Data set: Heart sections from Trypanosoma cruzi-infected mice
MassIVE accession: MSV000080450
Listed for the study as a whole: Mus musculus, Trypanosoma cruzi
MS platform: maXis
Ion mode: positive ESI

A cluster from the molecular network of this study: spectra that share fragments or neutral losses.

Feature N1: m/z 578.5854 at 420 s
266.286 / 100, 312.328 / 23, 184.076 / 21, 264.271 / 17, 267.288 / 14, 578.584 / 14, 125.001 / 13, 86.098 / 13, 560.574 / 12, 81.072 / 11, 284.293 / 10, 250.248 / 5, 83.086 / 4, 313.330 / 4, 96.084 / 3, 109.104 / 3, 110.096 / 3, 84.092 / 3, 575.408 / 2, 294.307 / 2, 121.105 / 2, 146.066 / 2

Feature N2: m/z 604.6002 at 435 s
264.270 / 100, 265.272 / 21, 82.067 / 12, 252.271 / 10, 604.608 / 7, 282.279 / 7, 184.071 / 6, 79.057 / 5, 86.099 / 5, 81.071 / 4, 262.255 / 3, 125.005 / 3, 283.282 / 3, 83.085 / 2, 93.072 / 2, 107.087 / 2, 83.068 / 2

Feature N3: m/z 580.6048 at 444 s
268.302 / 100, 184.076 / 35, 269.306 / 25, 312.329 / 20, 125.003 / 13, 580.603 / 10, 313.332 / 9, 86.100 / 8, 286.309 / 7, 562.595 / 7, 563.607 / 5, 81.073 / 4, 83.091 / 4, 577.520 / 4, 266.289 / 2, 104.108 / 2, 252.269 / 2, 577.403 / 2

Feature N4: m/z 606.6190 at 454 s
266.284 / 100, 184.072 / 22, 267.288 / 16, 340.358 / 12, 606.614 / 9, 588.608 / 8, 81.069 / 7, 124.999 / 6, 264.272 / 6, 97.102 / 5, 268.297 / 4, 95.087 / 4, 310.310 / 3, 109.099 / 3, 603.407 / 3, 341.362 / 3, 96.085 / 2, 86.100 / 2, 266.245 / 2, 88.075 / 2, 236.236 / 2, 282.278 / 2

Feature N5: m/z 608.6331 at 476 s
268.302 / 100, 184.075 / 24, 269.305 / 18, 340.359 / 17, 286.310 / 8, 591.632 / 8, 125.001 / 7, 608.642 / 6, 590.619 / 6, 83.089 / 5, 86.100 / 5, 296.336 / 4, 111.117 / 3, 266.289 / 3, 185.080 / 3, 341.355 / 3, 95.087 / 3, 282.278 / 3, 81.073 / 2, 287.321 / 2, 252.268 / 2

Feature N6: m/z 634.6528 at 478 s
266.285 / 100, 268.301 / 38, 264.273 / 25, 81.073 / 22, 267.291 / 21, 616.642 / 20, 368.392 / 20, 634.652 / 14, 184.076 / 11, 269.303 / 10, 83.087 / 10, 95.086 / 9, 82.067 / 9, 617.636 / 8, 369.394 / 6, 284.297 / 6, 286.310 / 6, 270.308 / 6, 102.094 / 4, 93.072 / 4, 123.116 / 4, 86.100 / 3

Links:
N5 vs N2: delta m/z 4.033, +H4
N5 vs N3: delta m/z 28.028, +C2H4
N5 vs N4: delta m/z 2.014, +H2
N3 vs N1: delta m/z 2.019, +H2
N6 vs N4: delta m/z 28.034, +C2H4

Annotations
N2: ceramide; Cer 18:1;O2/22:0; C40H79NO3; [M+H-H2O]+. Double-bond positions are not determined.
N5: Likely formula C40H81NO2 ([M+H]+, ion C40H82NO2+). (p = 0.72)
N3: C38H78NO2+ fits the precursor and fragments; [M+H]+ of C38H77NO2. Structure not assigned.
N4: Composition C40H80NO2+; not identified further.
N1: Composition C38H76NO2+; not identified further.
N6: Composition C42H84NO2+; not identified further. (p = 0.98)
